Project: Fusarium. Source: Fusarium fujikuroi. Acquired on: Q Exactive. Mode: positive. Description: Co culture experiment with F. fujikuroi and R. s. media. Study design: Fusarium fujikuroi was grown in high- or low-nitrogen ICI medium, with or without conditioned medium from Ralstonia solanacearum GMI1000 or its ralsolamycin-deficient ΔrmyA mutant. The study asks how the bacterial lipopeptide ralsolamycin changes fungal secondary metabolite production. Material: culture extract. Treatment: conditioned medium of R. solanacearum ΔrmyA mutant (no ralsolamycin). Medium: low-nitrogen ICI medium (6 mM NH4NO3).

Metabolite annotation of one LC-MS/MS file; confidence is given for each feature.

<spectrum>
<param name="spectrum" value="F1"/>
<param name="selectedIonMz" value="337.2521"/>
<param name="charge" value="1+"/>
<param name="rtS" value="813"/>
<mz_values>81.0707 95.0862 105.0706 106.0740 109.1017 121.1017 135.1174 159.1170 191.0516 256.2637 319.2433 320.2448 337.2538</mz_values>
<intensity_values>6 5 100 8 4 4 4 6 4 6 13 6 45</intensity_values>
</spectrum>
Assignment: Composition C24H33O+; not identified further. May be an in-source fragment. Confidence 0.92.
Peaks: 337.2538: C24H33O+ (precursor); 319.2433: C24H31+ (H2O lost); 159.1170: C12H15+; 135.1174: C10H15+; 121.1017: C9H13+; 109.1017: C8H13+; 105.0706: C8H9+; 95.0862: C7H11+; 81.0707: C6H9+

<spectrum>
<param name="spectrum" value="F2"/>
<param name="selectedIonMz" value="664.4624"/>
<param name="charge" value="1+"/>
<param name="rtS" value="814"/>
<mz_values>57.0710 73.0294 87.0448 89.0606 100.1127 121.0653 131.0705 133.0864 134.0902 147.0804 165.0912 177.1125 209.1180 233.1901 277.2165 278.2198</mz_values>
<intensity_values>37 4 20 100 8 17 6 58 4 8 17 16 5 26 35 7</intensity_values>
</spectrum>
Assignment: C34H66NO11+; most likely C34H62O11 as [M+NH4]+. No structure assigned. Confidence 0.97.
Peaks: 277.2165: C18H29O2+; 233.1901: C16H25O+; 209.1180: C12H17O3+; 177.1125: C8H17O4+; 165.0912: C10H13O2+; 147.0804: C10H11O+; 133.0864: C6H13O3+; 131.0705: C6H11O3+; 121.0653: C8H9O+; 89.0606: C4H9O2+; 87.0448: C4H7O2+; 73.0294: C3H5O2+; 57.0710: C4H9+
Ranked candidates for C34H62O11 [M+NH4]+: 48% Oxtoxynol-10, CC(C)(C)CC(C)(C)c1ccc(OCCOCCOCCOCCOCCOCCOCCOCCOCCOCCO)cc1; 10% CCCCCCCCc1ccc(OCCOCCOCCOCCOCCOCCOCCOCCOCCOCCO)cc1; 42% other

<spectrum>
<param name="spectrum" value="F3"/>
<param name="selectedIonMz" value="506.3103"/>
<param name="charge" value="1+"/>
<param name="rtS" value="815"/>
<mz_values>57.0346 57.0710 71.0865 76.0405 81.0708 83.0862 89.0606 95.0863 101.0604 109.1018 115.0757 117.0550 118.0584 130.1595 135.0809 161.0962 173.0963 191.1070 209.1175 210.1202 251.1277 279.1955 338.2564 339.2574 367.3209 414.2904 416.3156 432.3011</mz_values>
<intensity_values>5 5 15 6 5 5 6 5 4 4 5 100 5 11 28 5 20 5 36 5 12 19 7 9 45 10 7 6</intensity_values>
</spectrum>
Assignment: C28H44NO7+; most likely C28H40O7 as [M+NH4]+. No structure assigned. Confidence 0.95.
Peaks: 338.2564: C16H36NO6+; 279.1955: C17H27O3+; 251.1277: C14H19O4+; 209.1175: C12H17O3+; 191.1070: C12H15O2+; 173.0963: C12H13O+; 161.0962: C11H13O+; 135.0809: C9H11O+; 117.0550: C5H9O3+; 115.0757: C6H11O2+; 109.1018: C8H13+; 101.0604: C5H9O2+; 95.0863: C7H11+; 83.0862: C6H11+; 81.0708: C6H9+; 71.0865: C5H11+; 57.0710: C4H9+; 57.0346: C3H5O+

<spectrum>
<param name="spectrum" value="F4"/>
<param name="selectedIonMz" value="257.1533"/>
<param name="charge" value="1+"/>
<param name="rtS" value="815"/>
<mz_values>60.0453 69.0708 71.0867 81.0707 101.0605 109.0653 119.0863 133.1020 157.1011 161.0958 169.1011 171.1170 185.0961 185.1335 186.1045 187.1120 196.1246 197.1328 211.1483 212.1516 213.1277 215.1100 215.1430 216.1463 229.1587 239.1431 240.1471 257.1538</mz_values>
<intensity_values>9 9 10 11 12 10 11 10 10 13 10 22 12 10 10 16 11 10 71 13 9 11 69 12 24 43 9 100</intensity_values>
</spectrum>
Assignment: Composition C17H21O2+; not identified further. Confidence 0.99.
Peaks: 257.1538: C17H21O2+ (precursor); 239.1431: C17H19O+ (H2O lost); 229.1587: C16H21O+ (CO lost); 215.1430: C15H19O+ (C2H2O lost); 213.1277: C15H17O+ (C2H4O lost); 211.1483: C16H19+ (CH2O2 lost); 197.1328: C15H17+ (C2H4O2 lost); 196.1246: C15H16+•; 187.1120: C13H15O+ (C4H6O lost); 186.1045: C13H14O+•; 185.1335: C14H17+ (C3H4O2 lost); 185.0961: C13H13O+ (C4H8O lost); 171.1170: C13H15+ (C4H6O2 lost); 169.1011: C13H13+ (C4H8O2 lost); 161.0958: C11H13O+ (C6H8O lost); 157.1011: C12H13+; 133.1020: C10H13+; 119.0863: C9H11+; 109.0653: C7H9O+; 101.0605: C5H9O2+; 81.0707: C6H9+; 71.0867: C5H11+; 69.0708: C5H9+

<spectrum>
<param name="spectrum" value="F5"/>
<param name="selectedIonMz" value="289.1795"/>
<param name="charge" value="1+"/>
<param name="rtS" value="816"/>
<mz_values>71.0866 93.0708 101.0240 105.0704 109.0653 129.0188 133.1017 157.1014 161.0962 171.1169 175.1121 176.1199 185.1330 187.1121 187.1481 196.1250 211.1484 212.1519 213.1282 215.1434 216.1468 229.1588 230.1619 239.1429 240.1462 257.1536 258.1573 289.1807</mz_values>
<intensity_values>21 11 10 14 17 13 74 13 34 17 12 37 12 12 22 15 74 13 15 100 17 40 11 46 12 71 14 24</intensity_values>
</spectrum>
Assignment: Composition C18H25O3+; not identified further. Confidence 1.00.
Peaks: 289.1807: C18H25O3+ (precursor); 257.1536: C17H21O2+ (CH4O lost); 239.1429: C17H19O+ (CH6O2 lost); 229.1588: C16H21O+ (C2H4O2 lost); 215.1434: C15H19O+ (C3H6O2 lost); 213.1282: C15H17O+ (C3H8O2 lost); 211.1484: C16H19+ (C2H6O3 lost); 196.1250: C15H16+•; 187.1481: C14H19+; 187.1121: C13H15O+; 185.1330: C14H17+; 176.1199: C12H16O+•; 175.1121: C12H15O+; 171.1169: C13H15+; 161.0962: C11H13O+; 157.1014: C12H13+; 133.1017: C10H13+; 109.0653: C7H9O+; 105.0704: C8H9+; 101.0240: C4H5O3+; 93.0708: C7H9+; 71.0866: C5H11+

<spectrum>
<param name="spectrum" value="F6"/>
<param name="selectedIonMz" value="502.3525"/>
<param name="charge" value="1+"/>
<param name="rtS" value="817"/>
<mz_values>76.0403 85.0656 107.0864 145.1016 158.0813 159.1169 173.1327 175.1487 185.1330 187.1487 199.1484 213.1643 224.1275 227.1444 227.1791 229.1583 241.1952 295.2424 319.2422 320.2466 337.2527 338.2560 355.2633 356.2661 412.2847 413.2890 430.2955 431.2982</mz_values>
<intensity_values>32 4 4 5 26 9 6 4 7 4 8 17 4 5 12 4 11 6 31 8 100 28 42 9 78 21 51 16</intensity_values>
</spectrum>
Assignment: Level 3: related to the [M+H-H2O]+ ion of glycohyocholic acid, CC(CCC(=O)NCC(=O)O)C1CCC2C3C(O)C(O)C4CC(O)CCC4(C)C3CCC12C, with +C4H6 (+54.0470 Da). Ion formula C30H48NO5+. Treat the relationship as a lead only.
Peaks: 430.2955: C26H40NO4+ (C4H8O lost); 412.2847: C26H38NO3+ (C4H10O2 lost); 355.2633: C24H35O2+; 337.2527: C24H33O+; 241.1952: C18H25+; 227.1444: C16H19O+; 213.1643: C16H21+; 199.1484: C15H19+; 187.1487: C14H19+; 185.1330: C14H17+; 175.1487: C13H19+; 173.1327: C13H17+; 159.1169: C12H15+; 158.0813: C7H12NO3+; 145.1016: C11H13+; 107.0864: C8H11+

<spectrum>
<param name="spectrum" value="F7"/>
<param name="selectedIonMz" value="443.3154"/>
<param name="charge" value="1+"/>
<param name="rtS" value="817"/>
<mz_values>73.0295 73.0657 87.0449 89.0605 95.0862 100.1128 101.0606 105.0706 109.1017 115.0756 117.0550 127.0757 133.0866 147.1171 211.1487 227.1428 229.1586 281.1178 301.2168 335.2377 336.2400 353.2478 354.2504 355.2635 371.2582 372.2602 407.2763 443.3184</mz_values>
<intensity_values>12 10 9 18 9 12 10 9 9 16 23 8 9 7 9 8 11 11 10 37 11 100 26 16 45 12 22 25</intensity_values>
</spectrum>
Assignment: Composition C28H43O4+; not identified further. Class: Steroids and steroid derivatives. Confidence 0.94.
Peaks: 443.3184: C28H43O4+ (precursor); 371.2582: C24H35O3+ (C4H8O lost); 355.2635: C24H35O2+ (C4H8O2 lost); 353.2478: C24H33O2+ (C4H10O2 lost); 301.2168: C20H29O2+; 229.1586: C16H21O+; 211.1487: C16H19+; 147.1171: C11H15+; 127.0757: C7H11O2+; 117.0550: C5H9O3+; 115.0756: C6H11O2+; 109.1017: C8H13+; 105.0706: C8H9+; 101.0606: C5H9O2+; 95.0862: C7H11+; 87.0449: C4H7O2+; 73.0657: C4H9O+; 73.0295: C3H5O2+

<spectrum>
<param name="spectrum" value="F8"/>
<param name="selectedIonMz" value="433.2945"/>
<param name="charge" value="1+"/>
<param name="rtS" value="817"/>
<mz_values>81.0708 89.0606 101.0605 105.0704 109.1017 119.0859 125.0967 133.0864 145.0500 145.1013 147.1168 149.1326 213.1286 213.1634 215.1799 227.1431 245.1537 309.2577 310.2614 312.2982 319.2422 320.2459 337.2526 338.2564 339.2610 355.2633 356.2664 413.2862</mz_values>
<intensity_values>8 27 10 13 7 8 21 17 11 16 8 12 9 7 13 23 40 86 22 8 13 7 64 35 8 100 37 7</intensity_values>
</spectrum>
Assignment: Composition C26H41O5+; not identified further. Another ion of the same compound would help confirm this. Confidence 0.94.
Peaks: 355.2633: C24H35O2+ (C2H6O3 lost); 337.2526: C24H33O+ (C2H8O4 lost); 319.2422: C24H31+; 309.2577: C23H33+; 245.1537: C16H21O2+; 227.1431: C16H19O+; 215.1799: C16H23+; 213.1286: C15H17O+; 149.1326: C11H17+; 147.1168: C11H15+; 145.1013: C11H13+; 145.0500: C6H9O4+; 125.0967: C8H13O+; 119.0859: C9H11+; 109.1017: C8H13+; 105.0704: C8H9+; 101.0605: C5H9O2+; 81.0708: C6H9+

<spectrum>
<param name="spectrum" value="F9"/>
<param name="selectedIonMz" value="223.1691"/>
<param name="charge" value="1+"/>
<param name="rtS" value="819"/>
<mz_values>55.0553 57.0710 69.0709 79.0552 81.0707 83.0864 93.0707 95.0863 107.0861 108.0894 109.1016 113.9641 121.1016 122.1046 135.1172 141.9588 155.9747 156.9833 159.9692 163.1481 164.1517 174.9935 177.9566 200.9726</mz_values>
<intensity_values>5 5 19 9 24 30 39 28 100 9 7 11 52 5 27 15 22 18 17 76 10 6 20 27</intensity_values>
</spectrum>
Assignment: Composition C14H23O2+; not identified further. Confidence 0.99.
Peaks: 163.1481: C12H19+ (C2H4O2 lost); 135.1172: C10H15+ (C4H8O2 lost); 121.1016: C9H13+; 109.1016: C8H13+; 107.0861: C8H11+; 95.0863: C7H11+; 93.0707: C7H9+; 83.0864: C6H11+; 81.0707: C6H9+; 79.0552: C6H7+; 69.0709: C5H9+; 57.0710: C4H9+; 55.0553: C4H7+
Ranked candidates for C14H22O2 [M+H]+: 10% [1-ethenyl-2-(3-methylbut-2-enyl)cyclopentyl] acetate, C=CC1(OC(C)=O)CCCC1CC=C(C)C; 7% COC(=O)C1CCCC2C1=CCCC2(C)C; 5% COC(=O)C1CCC2C(=CCCC2(C)C)C1; 78% other

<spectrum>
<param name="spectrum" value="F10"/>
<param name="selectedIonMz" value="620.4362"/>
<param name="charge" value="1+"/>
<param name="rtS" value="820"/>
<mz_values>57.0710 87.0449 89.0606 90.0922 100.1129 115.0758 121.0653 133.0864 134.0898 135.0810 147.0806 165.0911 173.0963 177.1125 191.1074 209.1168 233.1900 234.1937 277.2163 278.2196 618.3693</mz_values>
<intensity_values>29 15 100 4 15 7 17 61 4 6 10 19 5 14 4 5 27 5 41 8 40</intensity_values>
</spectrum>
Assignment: Composition C32H62NO10+; not identified further. Confidence 1.00.
Peaks: 277.2163: C18H29O2+; 233.1900: C16H25O+; 191.1074: C12H15O2+; 177.1125: C8H17O4+; 173.0963: C12H13O+; 165.0911: C10H13O2+; 147.0806: C10H11O+; 135.0810: C9H11O+; 133.0864: C6H13O3+; 121.0653: C8H9O+; 115.0758: C6H11O2+; 89.0606: C4H9O2+; 87.0449: C4H7O2+; 57.0710: C4H9+

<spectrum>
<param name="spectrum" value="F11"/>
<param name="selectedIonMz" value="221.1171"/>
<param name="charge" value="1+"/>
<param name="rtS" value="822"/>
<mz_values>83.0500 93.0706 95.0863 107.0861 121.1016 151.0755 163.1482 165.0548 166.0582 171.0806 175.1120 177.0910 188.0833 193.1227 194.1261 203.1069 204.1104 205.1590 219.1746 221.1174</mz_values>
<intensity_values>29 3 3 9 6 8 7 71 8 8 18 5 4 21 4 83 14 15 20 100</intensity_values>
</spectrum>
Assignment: Composition C13H17O3+; not identified further. Confidence 1.00.
Peaks: 221.1174: C13H17O3+ (precursor); 203.1069: C13H15O2+ (H2O lost); 193.1227: C12H17O2+ (CO lost); 177.0910: C11H13O2+ (C2H4O lost); 175.1120: C12H15O+ (CH2O2 lost); 171.0806: C12H11O+ (CH6O2 lost); 165.0548: C9H9O3+ (C4H8 lost); 151.0755: C9H11O2+ (C4H6O lost); 121.1016: C9H13+; 107.0861: C8H11+; 95.0863: C7H11+; 93.0706: C7H9+; 83.0500: C5H7O+

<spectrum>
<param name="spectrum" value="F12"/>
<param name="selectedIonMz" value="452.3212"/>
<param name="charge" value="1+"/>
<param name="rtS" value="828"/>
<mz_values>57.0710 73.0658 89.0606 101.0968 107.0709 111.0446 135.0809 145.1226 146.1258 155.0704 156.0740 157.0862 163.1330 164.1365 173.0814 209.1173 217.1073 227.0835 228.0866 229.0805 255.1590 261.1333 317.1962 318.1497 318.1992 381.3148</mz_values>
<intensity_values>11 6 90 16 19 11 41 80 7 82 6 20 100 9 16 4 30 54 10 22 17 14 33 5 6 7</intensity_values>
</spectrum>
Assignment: Composition C22H46NO8+; not identified further. Confidence 1.00.
Peaks: 217.1073: C10H17O5+; 209.1173: C12H17O3+; 173.0814: C8H13O4+; 163.1330: C8H19O3+; 157.0862: C8H13O3+; 155.0704: C8H11O3+; 145.1226: C8H17O2+; 135.0809: C9H11O+; 111.0446: C6H7O2+; 107.0709: C4H11O3+; 101.0968: C6H13O+; 89.0606: C4H9O2+; 73.0658: C4H9O+; 57.0710: C4H9+

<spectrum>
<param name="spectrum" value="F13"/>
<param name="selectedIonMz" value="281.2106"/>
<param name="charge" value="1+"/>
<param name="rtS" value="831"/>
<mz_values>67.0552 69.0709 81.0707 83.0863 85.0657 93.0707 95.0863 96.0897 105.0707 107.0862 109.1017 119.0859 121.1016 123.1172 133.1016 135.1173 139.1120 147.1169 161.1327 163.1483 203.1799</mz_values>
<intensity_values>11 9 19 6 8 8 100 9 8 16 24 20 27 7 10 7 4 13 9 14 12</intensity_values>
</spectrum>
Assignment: Composition C17H29O3+; not identified further. Confidence 1.00.
Peaks: 203.1799: C15H23+ (C2H6O3 lost); 163.1483: C12H19+; 161.1327: C12H17+; 147.1169: C11H15+; 139.1120: C9H15O+; 135.1173: C10H15+; 133.1016: C10H13+; 123.1172: C9H15+; 121.1016: C9H13+; 119.0859: C9H11+; 109.1017: C8H13+; 107.0862: C8H11+; 105.0707: C8H9+; 95.0863: C7H11+; 93.0707: C7H9+; 85.0657: C5H9O+; 83.0863: C6H11+; 81.0707: C6H9+; 69.0709: C5H9+; 67.0552: C5H7+

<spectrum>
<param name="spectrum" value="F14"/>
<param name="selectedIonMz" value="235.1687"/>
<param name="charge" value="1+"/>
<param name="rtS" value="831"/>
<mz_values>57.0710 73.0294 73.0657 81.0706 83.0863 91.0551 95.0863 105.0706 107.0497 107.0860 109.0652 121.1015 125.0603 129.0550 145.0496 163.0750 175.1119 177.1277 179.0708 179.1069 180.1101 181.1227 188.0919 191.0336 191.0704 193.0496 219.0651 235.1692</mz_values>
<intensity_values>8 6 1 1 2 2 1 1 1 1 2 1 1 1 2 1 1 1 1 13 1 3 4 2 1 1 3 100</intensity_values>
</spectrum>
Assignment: Composition C15H23O2+; not identified further. Confidence 0.99.
Peaks: 235.1692: C15H23O2+ (precursor); 181.1227: C11H17O2+ (C4H6 lost); 179.1069: C11H15O2+ (C4H8 lost); 177.1277: C12H17O+ (C3H6O lost); 175.1119: C12H15O+ (C3H8O lost); 163.0750: C10H11O2+ (C5H12 lost); 125.0603: C7H9O2+; 121.1015: C9H13+; 109.0652: C7H9O+; 107.0860: C8H11+; 107.0497: C7H7O+; 105.0706: C8H9+; 95.0863: C7H11+; 91.0551: C7H7+; 83.0863: C6H11+; 81.0706: C6H9+; 73.0657: C4H9O+; 73.0294: C3H5O2+; 57.0710: C4H9+

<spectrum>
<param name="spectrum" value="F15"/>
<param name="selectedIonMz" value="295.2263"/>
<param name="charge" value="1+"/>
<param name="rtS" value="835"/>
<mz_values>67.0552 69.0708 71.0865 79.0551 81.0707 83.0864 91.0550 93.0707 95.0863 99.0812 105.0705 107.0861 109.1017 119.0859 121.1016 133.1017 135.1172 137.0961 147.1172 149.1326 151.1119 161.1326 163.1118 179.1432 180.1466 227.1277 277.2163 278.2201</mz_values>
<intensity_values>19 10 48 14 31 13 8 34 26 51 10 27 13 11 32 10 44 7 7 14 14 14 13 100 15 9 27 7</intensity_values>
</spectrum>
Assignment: C18H30O3, seen as [M+H]+: FA 18:3;O. The places of the oxygens and of any double bond are not determined. Compound class: fatty acid.
Peaks: 277.2163: C18H29O2+ (H2O lost); 179.1432: C12H19O+; 163.1118: C11H15O+; 161.1326: C12H17+; 151.1119: C10H15O+; 149.1326: C11H17+; 147.1172: C11H15+; 137.0961: C9H13O+; 135.1172: C10H15+; 133.1017: C10H13+; 121.1016: C9H13+; 119.0859: C9H11+; 109.1017: C8H13+; 107.0861: C8H11+; 105.0705: C8H9+; 99.0812: C6H11O+; 95.0863: C7H11+; 93.0707: C7H9+; 91.0550: C7H7+; 83.0864: C6H11+; 81.0707: C6H9+; 79.0551: C6H7+; 71.0865: C5H11+; 69.0708: C5H9+; 67.0552: C5H7+

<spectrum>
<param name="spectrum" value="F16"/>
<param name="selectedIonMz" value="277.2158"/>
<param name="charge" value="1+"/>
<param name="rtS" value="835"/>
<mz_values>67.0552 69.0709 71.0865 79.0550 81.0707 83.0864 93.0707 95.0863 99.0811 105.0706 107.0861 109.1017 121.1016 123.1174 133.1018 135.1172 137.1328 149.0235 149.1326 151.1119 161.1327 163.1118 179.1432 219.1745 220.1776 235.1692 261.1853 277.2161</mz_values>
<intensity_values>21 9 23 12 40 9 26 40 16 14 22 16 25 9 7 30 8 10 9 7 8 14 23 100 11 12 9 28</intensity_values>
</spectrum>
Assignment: Composition C18H29O2+; not identified further. Confidence 1.00.
Peaks: 277.2161: C18H29O2+ (precursor); 261.1853: C17H25O2+ (CH4 lost); 235.1692: C15H23O2+ (C3H6 lost); 219.1745: C15H23O+ (C3H6O lost); 179.1432: C12H19O+ (C6H10O lost); 163.1118: C11H15O+; 161.1327: C12H17+; 151.1119: C10H15O+; 149.1326: C11H17+; 137.1328: C10H17+; 135.1172: C10H15+; 133.1018: C10H13+; 123.1174: C9H15+; 121.1016: C9H13+; 109.1017: C8H13+; 107.0861: C8H11+; 105.0706: C8H9+; 99.0811: C6H11O+; 95.0863: C7H11+; 93.0707: C7H9+; 83.0864: C6H11+; 81.0707: C6H9+; 79.0550: C6H7+; 71.0865: C5H11+; 69.0709: C5H9+; 67.0552: C5H7+

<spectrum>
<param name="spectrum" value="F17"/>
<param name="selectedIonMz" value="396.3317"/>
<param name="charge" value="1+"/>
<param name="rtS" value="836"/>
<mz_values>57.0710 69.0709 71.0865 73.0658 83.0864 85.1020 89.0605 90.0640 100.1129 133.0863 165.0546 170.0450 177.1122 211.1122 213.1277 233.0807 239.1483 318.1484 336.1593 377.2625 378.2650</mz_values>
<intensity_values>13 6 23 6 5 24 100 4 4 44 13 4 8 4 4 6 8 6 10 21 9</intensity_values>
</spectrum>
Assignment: C20H46NO6+; most likely C20H42O6 as [M+NH4]+. No structure assigned. Class: Organooxygen compounds. Confidence 0.98.
Peaks: 177.1122: C8H17O4+; 133.0863: C6H13O3+; 89.0605: C4H9O2+; 85.1020: C6H13+; 83.0864: C6H11+; 73.0658: C4H9O+; 71.0865: C5H11+; 69.0709: C5H9+; 57.0710: C4H9+
Ranked candidates for C20H42O6 [M+NH4]+: 28% 2-[2-[2-[2-(2-decoxyethoxy)ethoxy]ethoxy]ethoxy]ethanol, CCCCCCCCCCOCCOCCOCCOCCOCCO; 4% CCCCCCC(C)CCOCCOCCOCCOCCOCCO; 4% CCCCCCCC(C)COCCOCCOCCOCCOCCO; 64% other

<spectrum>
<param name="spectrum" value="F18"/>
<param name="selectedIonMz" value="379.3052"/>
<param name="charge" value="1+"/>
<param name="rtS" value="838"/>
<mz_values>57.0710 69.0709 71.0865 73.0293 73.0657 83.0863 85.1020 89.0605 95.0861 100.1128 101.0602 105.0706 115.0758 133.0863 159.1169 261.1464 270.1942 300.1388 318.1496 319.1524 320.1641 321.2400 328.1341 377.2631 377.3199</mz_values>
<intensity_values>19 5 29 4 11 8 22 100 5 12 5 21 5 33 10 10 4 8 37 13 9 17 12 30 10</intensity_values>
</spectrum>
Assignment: Composition C20H43O6+; not identified further. Another ion of the same compound would help confirm this. Confidence 0.94.
Peaks: 159.1169: C12H15+; 133.0863: C6H13O3+; 115.0758: C6H11O2+; 105.0706: C8H9+; 101.0602: C5H9O2+; 95.0861: C7H11+; 89.0605: C4H9O2+; 85.1020: C6H13+; 83.0863: C6H11+; 73.0657: C4H9O+; 73.0293: C3H5O2+; 71.0865: C5H11+; 69.0709: C5H9+; 57.0710: C4H9+

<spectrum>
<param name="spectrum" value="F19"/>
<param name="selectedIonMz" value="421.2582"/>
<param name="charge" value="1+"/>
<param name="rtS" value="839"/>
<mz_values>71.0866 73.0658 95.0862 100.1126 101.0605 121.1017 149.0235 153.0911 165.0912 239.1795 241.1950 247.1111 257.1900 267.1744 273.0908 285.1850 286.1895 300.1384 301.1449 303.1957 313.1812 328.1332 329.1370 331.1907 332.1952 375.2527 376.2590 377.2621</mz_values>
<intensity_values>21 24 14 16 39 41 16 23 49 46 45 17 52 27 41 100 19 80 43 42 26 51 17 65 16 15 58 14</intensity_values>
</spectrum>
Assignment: Composition C24H37O6+; not identified further. Confidence 0.99.
Peaks: 331.1907: C20H27O4+ (C4H10O2 lost); 303.1957: C19H27O3+; 285.1850: C19H25O2+; 257.1900: C18H25O+; 241.1950: C18H25+; 239.1795: C18H23+; 165.0912: C10H13O2+; 153.0911: C9H13O2+; 149.0235: C8H5O3+; 121.1017: C9H13+; 101.0605: C5H9O2+; 95.0862: C7H11+; 73.0658: C4H9O+; 71.0866: C5H11+

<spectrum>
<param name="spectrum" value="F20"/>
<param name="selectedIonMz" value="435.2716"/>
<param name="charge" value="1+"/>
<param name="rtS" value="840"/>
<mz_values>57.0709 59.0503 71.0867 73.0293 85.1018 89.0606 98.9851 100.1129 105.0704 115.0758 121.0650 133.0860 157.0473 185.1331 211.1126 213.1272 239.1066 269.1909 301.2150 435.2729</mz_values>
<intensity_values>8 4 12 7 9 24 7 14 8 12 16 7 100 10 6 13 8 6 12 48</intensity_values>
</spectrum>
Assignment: C23H40NaO6+; most likely C23H40O6 as [M+Na]+. No structure assigned. Confidence 0.98.
Peaks: 435.2729: C23H40NaO6+ (precursor); 301.2150: C18H30NaO2+; 211.1126: C15H15O+; 185.1331: C14H17+; 157.0473: C5H10NaO4+; 121.0650: C8H9O+; 115.0758: C6H11O2+; 105.0704: C8H9+; 85.1018: C6H13+; 73.0293: C3H5O2+; 71.0867: C5H11+; 59.0503: C3H7O+; 57.0709: C4H9+

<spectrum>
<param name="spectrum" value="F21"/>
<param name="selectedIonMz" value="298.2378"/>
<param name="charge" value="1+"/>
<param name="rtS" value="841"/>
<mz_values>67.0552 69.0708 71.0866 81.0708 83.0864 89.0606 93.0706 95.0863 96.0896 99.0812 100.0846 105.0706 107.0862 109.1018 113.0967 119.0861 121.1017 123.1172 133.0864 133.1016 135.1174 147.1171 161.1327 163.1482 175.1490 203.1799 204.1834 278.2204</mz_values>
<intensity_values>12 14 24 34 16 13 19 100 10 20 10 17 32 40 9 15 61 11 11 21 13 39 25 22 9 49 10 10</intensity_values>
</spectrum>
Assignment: C17H32NO3+; most likely C17H28O3 as [M+NH4]+. No structure assigned. Confidence 0.98.
Peaks: 203.1799: C15H23+ (C2H9NO3 lost); 163.1482: C12H19+; 161.1327: C12H17+; 147.1171: C11H15+; 135.1174: C10H15+; 133.1016: C10H13+; 123.1172: C9H15+; 121.1017: C9H13+; 119.0861: C9H11+; 113.0967: C7H13O+; 109.1018: C8H13+; 107.0862: C8H11+; 105.0706: C8H9+; 99.0812: C6H11O+; 95.0863: C7H11+; 93.0706: C7H9+; 83.0864: C6H11+; 81.0708: C6H9+; 71.0866: C5H11+; 69.0708: C5H9+; 67.0552: C5H7+

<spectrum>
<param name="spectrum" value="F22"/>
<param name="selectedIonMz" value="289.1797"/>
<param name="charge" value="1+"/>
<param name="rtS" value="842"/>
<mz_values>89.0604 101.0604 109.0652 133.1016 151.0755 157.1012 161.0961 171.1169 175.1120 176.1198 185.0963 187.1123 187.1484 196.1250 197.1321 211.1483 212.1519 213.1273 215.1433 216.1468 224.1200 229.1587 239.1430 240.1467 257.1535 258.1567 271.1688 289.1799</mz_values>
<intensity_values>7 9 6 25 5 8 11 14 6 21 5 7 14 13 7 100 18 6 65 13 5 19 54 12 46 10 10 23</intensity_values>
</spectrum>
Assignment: Composition C18H25O3+; not identified further. Confidence 1.00.
Peaks: 289.1799: C18H25O3+ (precursor); 257.1535: C17H21O2+ (CH4O lost); 239.1430: C17H19O+ (CH6O2 lost); 229.1587: C16H21O+ (C2H4O2 lost); 215.1433: C15H19O+ (C3H6O2 lost); 213.1273: C15H17O+ (C3H8O2 lost); 211.1483: C16H19+ (C2H6O3 lost); 196.1250: C15H16+•; 187.1484: C14H19+; 187.1123: C13H15O+; 185.0963: C13H13O+; 176.1198: C12H16O+•; 175.1120: C12H15O+; 171.1169: C13H15+; 161.0961: C11H13O+; 157.1012: C12H13+; 151.0755: C9H11O2+; 133.1016: C10H13+; 109.0652: C7H9O+; 101.0604: C5H9O2+
